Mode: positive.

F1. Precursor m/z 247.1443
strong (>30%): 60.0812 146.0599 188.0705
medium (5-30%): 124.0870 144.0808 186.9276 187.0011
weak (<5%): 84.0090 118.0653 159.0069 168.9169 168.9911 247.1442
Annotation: C14H19N2O2, seen as [M]+. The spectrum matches Hypaphorine, C[N+](C)(C)C(Cc1c[nH]c2ccccc12)C(=O)O (MSI level 2). Stereochemistry is not determined. Compound class: Organic acids and derivatives > Carboxylic acids and derivatives. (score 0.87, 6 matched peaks). RT 0.8 min.
Peak formulas, by exact mass: 247.1442 = precursor; 188.0705 = C11H10NO2+ (C3H9N lost); 146.0599 = C9H8NO+; 144.0808 = C10H10N+; 60.0812 = C3H10N+ protonated trimethylamine

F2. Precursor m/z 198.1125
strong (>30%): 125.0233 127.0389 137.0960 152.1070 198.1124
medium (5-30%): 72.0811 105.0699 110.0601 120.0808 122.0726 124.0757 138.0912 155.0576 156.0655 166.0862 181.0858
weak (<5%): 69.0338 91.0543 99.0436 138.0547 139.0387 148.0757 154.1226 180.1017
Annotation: Composition C10H16NO3+; not identified further. May be an in-source fragment. (p = 1.00). RT 1.2 min.
Peak formulas, by exact mass: 198.1124 = precursor; 181.0858 = C10H13O3+ (NH3 lost); 166.0862 = C9H12NO2+ (CH4O lost); 156.0655 = C7H10NO3+ (C3H6 lost); 152.1070 = C9H14NO+ (CH2O2 lost); 138.0912 = C8H12NO+ (C2H4O2 lost); 138.0547 = C7H8NO2+ (C3H8O lost); 137.0960 = C9H13O+ (CH3NO2 lost); 127.0389 = C6H7O3+ (C4H9N lost); 125.0233 = C6H5O3+ (C4H11N lost); 124.0757 = C7H10NO+ (C3H6O2 lost); 120.0808 = C8H10N+ (C2H6O3 lost); 110.0601 = C6H8NO+ (C4H8O2 lost); 105.0699 = C8H9+ (C2H7NO3 lost); 72.0811 = C4H10N+

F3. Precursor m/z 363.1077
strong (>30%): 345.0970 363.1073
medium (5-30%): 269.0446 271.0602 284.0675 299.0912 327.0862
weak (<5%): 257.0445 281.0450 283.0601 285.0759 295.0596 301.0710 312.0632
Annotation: C18H19O8+; most likely C18H18O8 as [M+H]+. No structure assigned. Class: Benzopyrans. (p = 1.00). RT 1.5 min.
Peak formulas, by exact mass: 363.1073 = precursor; 345.0970 = C18H17O7+ (H2O lost); 327.0862 = C18H15O6+ (2 H2O lost); 299.0912 = C17H15O5+ (CH2O2 + H2O lost); 271.0602 = C15H11O5+ (C3H8O3 lost); 269.0446 = C15H9O5+ (C3H10O3 lost)
Structure candidates for C18H18O8 [M+H]+, most likely first: Secosterigmatocystin, COc1cc(O)c(C(CO)C(O)CO)c2oc3cccc(O)c3c(=O)c12 0.30; not listed 0.70

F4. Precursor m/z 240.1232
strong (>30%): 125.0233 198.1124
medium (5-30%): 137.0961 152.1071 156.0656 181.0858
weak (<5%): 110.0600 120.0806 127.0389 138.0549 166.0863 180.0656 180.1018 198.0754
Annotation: [M+H]+, C12H17NO4, C(NC(C)=O)(c1cc(OC)cc(=O)o1)C(C)C, N-[1-(4-methoxy-6-oxopyran-2-yl)-2-methylpropyl]acetamide [level 2] A positional isomer or stereoisomer could give the same spectrum. Class: Pyrans. RT 1.6 min.
Peak formulas, by exact mass: 198.1124 = C10H16NO3+ (C2H2O lost); 198.0754 = C9H12NO4+ (C3H6 lost); 181.0858 = C10H13O3+ (C2H5NO lost); 180.1018 = C10H14NO2+ (C2H4O2 lost); 180.0656 = C9H10NO3+ (C3H8O lost); 166.0863 = C9H12NO2+ (C3H6O2 lost); 156.0656 = C7H10NO3+ (C5H8O lost); 152.1071 = C9H14NO+ (C3H4O3 lost); 138.0549 = C7H8NO2+; 137.0961 = C9H13O+; 127.0389 = C6H7O3+; 125.0233 = C6H5O3+; 120.0806 = C8H10N+; 110.0600 = C6H8NO+

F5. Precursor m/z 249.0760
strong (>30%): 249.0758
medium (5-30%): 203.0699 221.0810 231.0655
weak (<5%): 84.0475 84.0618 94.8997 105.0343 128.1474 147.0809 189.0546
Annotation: C13H13O5+; most likely C13H12O5 as [M+H]+. No structure assigned. (p = 0.74). RT 2.4 min.
Peak formulas, by exact mass: 249.0758 = precursor; 231.0655 = C13H11O4+ (H2O lost); 221.0810 = C12H13O4+ (CO lost); 203.0699 = C12H11O3+ (CH2O2 lost); 189.0546 = C11H9O3+ (C2H4O2 lost); 147.0809 = C10H11O+; 105.0343 = C7H5O+

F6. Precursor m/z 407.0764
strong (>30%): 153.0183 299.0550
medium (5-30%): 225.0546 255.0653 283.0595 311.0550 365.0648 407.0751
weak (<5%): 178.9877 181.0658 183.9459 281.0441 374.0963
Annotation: Composition C22H15O8+; not identified further. (p = 0.93). RT 2.4 min.
Peak formulas, by exact mass: 407.0751 = precursor; 365.0648 = C20H13O7+ (C2H2O lost); 311.0550 = C17H11O6+ (C5H4O2 lost); 299.0550 = C16H11O6+; 283.0595 = C16H11O5+; 281.0441 = C16H9O5+; 255.0653 = C15H11O4+; 225.0546 = C14H9O3+; 153.0183 = C7H5O4+

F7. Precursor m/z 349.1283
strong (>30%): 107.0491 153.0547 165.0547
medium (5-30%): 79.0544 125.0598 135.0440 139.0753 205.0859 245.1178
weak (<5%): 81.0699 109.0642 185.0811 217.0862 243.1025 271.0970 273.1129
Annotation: Composition C18H21O7+; not identified further. (p = 1.00). RT 2.7 min.
Peak formulas, by exact mass: 273.1129 = C16H17O4+ (C2H4O3 lost); 245.1178 = C15H17O3+; 205.0859 = C12H13O3+; 165.0547 = C9H9O3+; 153.0547 = C8H9O3+; 139.0753 = C8H11O2+; 135.0440 = C8H7O2+; 125.0598 = C7H9O2+; 107.0491 = C7H7O+; 79.0544 = C6H7+

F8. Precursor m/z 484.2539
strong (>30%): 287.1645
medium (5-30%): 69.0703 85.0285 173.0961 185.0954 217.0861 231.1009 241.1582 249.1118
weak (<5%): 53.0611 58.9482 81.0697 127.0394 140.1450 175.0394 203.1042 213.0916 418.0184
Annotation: C24H34O9, [M+NH4]+: CC(C)=CCc1cc(OC2OC(CO)C(O)C(O)C2O)cc(CC=C(C)C)c1C(O)C(=O)O or an isomer (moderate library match). (Organic oxygen compounds / Organooxygen compounds). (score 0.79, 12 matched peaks). RT 2.8 min.
Peak formulas, by exact mass: 287.1645 = C18H23O3+; 249.1118 = C14H17O4+; 241.1582 = C17H21O+; 231.1009 = C14H15O3+; 217.0861 = C13H13O3+; 213.0916 = C14H13O2+; 185.0954 = C13H13O+; 175.0394 = C10H7O3+; 173.0961 = C12H13O+; 85.0285 = C4H5O2+; 81.0697 = C6H9+; 69.0703 = C5H9+

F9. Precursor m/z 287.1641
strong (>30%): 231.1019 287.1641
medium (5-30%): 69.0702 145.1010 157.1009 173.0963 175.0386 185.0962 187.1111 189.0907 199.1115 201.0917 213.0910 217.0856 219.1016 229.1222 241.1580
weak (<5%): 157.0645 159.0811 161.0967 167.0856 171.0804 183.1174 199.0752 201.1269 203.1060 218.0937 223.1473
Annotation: Composition C18H23O3+; not identified further. (p = 0.99). RT 2.8 min.
Peak formulas, by exact mass: 287.1641 = precursor; 241.1580 = C17H21O+ (CH2O2 lost); 231.1019 = C14H15O3+ (C4H8 lost); 229.1222 = C15H17O2+ (C3H6O lost); 223.1473 = C17H19+ (CH2O2 + H2O lost); 219.1016 = C13H15O3+ (C5H8 lost); 218.0937 = C13H14O3+•; 217.0856 = C13H13O3+ (C5H10 lost); 213.0910 = C14H13O2+ (C4H10O lost); 203.1060 = C13H15O2+ (C5H8O lost); 201.1269 = C14H17O+ (C4H6O2 lost); 201.0917 = C13H13O2+ (C5H10O lost); 199.1115 = C14H15O+ (C4H8O2 lost); 199.0752 = C13H11O2+ (C5H12O lost); 189.0907 = C12H13O2+ (C6H10O lost); 187.1111 = C13H15O+; 185.0962 = C13H13O+; 183.1174 = C14H15+; 175.0386 = C10H7O3+; 173.0963 = C12H13O+; 171.0804 = C12H11O+; 167.0856 = C13H11+; 161.0967 = C11H13O+; 159.0811 = C11H11O+; 157.1009 = C12H13+; 157.0645 = C11H9O+; 145.1010 = C11H13+; 69.0702 = C5H9+

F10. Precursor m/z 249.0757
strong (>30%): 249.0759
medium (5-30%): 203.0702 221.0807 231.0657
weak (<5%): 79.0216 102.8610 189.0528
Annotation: C13H13O5+; most likely C13H12O5 as [M+H]+. No structure assigned. (p = 0.75). RT 2.9 min.
Peak formulas, by exact mass: 249.0759 = precursor; 231.0657 = C13H11O4+ (H2O lost); 221.0807 = C12H13O4+ (CO lost); 203.0702 = C12H11O3+ (CH2O2 lost)

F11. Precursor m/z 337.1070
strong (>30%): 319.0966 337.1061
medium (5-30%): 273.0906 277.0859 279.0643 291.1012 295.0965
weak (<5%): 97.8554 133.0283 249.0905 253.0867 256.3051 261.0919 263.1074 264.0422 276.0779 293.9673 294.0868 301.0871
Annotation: 3-hydroxy-8-methoxy-3-methyl-2,4-dihydrobenzo[a]anthracene-1,7,12-trione, C20H16O5, [M+H]+, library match (level 2). SMILES COc1cccc2c1C(=O)c1ccc3c(c1C2=O)C(=O)CC(C)(O)C3. Class: Phenylpropanoids and polyketides > Angucyclines. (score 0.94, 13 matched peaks). RT 3.0 min.
Peak formulas, by exact mass: 337.1061 = precursor; 319.0966 = C20H15O4+ (H2O lost); 301.0871 = C20H13O3+ (2 H2O lost); 295.0965 = C18H15O4+ (C2H2O lost); 291.1012 = C19H15O3+ (CH2O2 lost); 279.0643 = C17H11O4+ (C3H6O lost); 277.0859 = C18H13O3+ (C2H4O2 lost); 273.0906 = C19H13O2+ (CH2O2 + H2O lost); 263.1074 = C18H15O2+ (C2H2O3 lost); 261.0919 = C18H13O2+ (C2H4O3 lost); 253.0867 = C16H13O3+ (C4H4O2 lost); 249.0905 = C17H13O2+ (C3H4O3 lost)

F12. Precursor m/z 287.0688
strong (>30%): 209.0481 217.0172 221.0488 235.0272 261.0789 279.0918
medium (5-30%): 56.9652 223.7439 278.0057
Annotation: Unassigned. RT 5.8 min.

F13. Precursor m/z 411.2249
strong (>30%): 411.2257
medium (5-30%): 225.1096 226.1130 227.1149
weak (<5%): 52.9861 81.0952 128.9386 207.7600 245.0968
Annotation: Not annotated. RT 6.2 min.

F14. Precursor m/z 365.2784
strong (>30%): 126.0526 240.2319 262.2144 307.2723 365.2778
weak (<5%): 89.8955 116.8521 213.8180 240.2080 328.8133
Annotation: [M+Na]+ of C19H38N2O3: Lauramidopropyl betaine, CCCCCCCCCCCC(=O)NCCC[N+](C)(C)CC(=O)[O-], or an isomer much like it. Class: Carboxylic acids and derivatives. (p = 0.94). RT 7.4 min.
Peak formulas, by exact mass: 365.2778 = precursor; 307.2723 = C17H36N2NaO+ (C2H2O2 lost); 262.2144 = C15H29NNaO+; 240.2319 = C15H30NO+; 126.0526 = C4H9NNaO2+
Structure candidates for C19H38N2O3 [M+Na]+, most likely first: Lauramidopropyl betaine, CCCCCCCCCCCC(=O)NCCC[N+](C)(C)CC(=O)[O-] 0.94; not listed 0.06

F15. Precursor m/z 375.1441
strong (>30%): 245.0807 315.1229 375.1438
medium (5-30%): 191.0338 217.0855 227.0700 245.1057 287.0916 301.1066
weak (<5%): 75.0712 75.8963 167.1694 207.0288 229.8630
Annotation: C20H23O7+; most likely C20H22O7 as [M+H]+. No structure assigned. Class: Coumarins and derivatives. (p = 0.99). RT 10.4 min.
Peak formulas, by exact mass: 375.1438 = precursor; 315.1229 = C18H19O5+ (C2H4O2 lost); 301.1066 = C17H17O5+ (C3H6O2 lost); 287.0916 = C16H15O5+ (C4H8O2 lost); 245.0807 = C14H13O4+; 227.0700 = C14H11O3+; 217.0855 = C13H13O3+; 191.0338 = C10H7O4+
Structure candidates for C20H22O7 [M+H]+, most likely first: CC(=O)OC(C)(C)C1Oc2cc3oc(=O)ccc3cc2C1OC(=O)C(C)C 0.23; CC(=O)OC1c2cc3ccc(=O)oc3cc2OC1C(C)(C)OC(=O)C(C)C (in silico) 0.10; CC(=O)OC(C)(C)C1Oc2ccc3ccc(=O)oc3c2C1OC(=O)C(C)C 0.04; not listed 0.63

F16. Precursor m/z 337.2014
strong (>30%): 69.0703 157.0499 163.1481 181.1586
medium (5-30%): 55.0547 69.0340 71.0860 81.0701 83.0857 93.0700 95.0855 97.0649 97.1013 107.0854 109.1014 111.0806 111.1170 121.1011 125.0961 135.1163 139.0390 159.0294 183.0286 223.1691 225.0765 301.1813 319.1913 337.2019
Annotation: Composition C19H29O5+; not identified further. (p = 0.93). RT 10.4 min.
Peak formulas, by exact mass: 337.2019 = precursor; 319.1913 = C19H27O4+ (H2O lost); 225.0765 = C11H13O5+; 223.1691 = C14H23O2+; 183.0286 = C8H7O5+; 181.1586 = C12H21O+; 163.1481 = C12H19+; 159.0294 = C6H7O5+; 157.0499 = C7H9O4+; 139.0390 = C7H7O3+; 135.1163 = C10H15+; 125.0961 = C8H13O+; 121.1011 = C9H13+; 111.1170 = C8H15+; 111.0806 = C7H11O+; 109.1014 = C8H13+; 107.0854 = C8H11+; 97.1013 = C7H13+; 97.0649 = C6H9O+; 95.0855 = C7H11+; 93.0700 = C7H9+; 83.0857 = C6H11+; 81.0701 = C6H9+; 71.0860 = C5H11+; 69.0703 = C5H9+; 69.0340 = C4H5O+; 55.0547 = C4H7+

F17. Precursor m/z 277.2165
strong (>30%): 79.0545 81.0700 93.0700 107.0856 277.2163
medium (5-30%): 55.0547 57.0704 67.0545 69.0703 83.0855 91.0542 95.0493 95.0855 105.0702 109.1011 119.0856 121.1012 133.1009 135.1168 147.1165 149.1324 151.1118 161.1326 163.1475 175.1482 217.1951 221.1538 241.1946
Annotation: Composition C18H29O2+; not identified further. (p = 1.00). RT 13.1 min.
Peak formulas, by exact mass: 277.2163 = precursor; 241.1946 = C18H25+ (2 H2O lost); 221.1538 = C14H21O2+ (C4H8 lost); 217.1951 = C16H25+ (C2H4O2 lost); 175.1482 = C13H19+; 163.1475 = C12H19+; 161.1326 = C12H17+; 151.1118 = C10H15O+; 149.1324 = C11H17+; 147.1165 = C11H15+; 135.1168 = C10H15+; 133.1009 = C10H13+; 121.1012 = C9H13+; 119.0856 = C9H11+; 109.1011 = C8H13+; 107.0856 = C8H11+; 105.0702 = C8H9+; 95.0855 = C7H11+; 95.0493 = C6H7O+; 93.0700 = C7H9+; 91.0542 = C7H7+; 83.0855 = C6H11+; 81.0700 = C6H9+; 79.0545 = C6H7+; 69.0703 = C5H9+; 67.0545 = C5H7+; 57.0704 = C4H9+; 55.0547 = C4H7+

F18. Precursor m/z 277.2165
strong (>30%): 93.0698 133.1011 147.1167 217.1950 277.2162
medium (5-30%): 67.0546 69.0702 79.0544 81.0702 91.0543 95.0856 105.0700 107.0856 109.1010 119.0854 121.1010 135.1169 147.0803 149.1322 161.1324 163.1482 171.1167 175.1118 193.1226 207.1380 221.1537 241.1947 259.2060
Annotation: Composition C18H29O2+; not identified further. (p = 1.00). RT 15.9 min.
Peak formulas, by exact mass: 277.2162 = precursor; 259.2060 = C18H27O+ (H2O lost); 241.1947 = C18H25+ (2 H2O lost); 221.1537 = C14H21O2+ (C4H8 lost); 217.1950 = C16H25+ (C2H4O2 lost); 207.1380 = C13H19O2+ (C5H10 lost); 193.1226 = C12H17O2+ (C6H12 lost); 175.1118 = C12H15O+; 163.1482 = C12H19+; 161.1324 = C12H17+; 149.1322 = C11H17+; 147.1167 = C11H15+; 147.0803 = C10H11O+; 135.1169 = C10H15+; 133.1011 = C10H13+; 121.1010 = C9H13+; 119.0854 = C9H11+; 109.1010 = C8H13+; 107.0856 = C8H11+; 105.0700 = C8H9+; 95.0856 = C7H11+; 93.0698 = C7H9+; 91.0543 = C7H7+; 81.0702 = C6H9+; 79.0544 = C6H7+; 69.0702 = C5H9+; 67.0546 = C5H7+

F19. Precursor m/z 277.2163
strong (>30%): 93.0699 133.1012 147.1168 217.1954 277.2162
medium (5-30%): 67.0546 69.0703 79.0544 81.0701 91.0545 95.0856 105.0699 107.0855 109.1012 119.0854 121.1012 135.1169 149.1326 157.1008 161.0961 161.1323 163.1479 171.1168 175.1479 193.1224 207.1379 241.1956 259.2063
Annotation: Composition C18H29O2+; not identified further. (p = 1.00). RT 17.0 min.
Peak formulas, by exact mass: 277.2162 = precursor; 259.2063 = C18H27O+ (H2O lost); 241.1956 = C18H25+ (2 H2O lost); 217.1954 = C16H25+ (C2H4O2 lost); 207.1379 = C13H19O2+ (C5H10 lost); 193.1224 = C12H17O2+ (C6H12 lost); 175.1479 = C13H19+; 163.1479 = C12H19+; 161.1323 = C12H17+; 161.0961 = C11H13O+; 149.1326 = C11H17+; 147.1168 = C11H15+; 135.1169 = C10H15+; 133.1012 = C10H13+; 121.1012 = C9H13+; 119.0854 = C9H11+; 109.1012 = C8H13+; 107.0855 = C8H11+; 105.0699 = C8H9+; 95.0856 = C7H11+; 93.0699 = C7H9+; 91.0545 = C7H7+; 81.0701 = C6H9+; 79.0544 = C6H7+; 69.0703 = C5H9+; 67.0546 = C5H7+

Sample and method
Instrument: Q Exactive
Preparation in this study: Natural product library plates analysed by LC-MS/MS, Q Exactive, positive ionisation mode.
Run details: material: natural product library plate; method: Q Exactive, positive mode
Data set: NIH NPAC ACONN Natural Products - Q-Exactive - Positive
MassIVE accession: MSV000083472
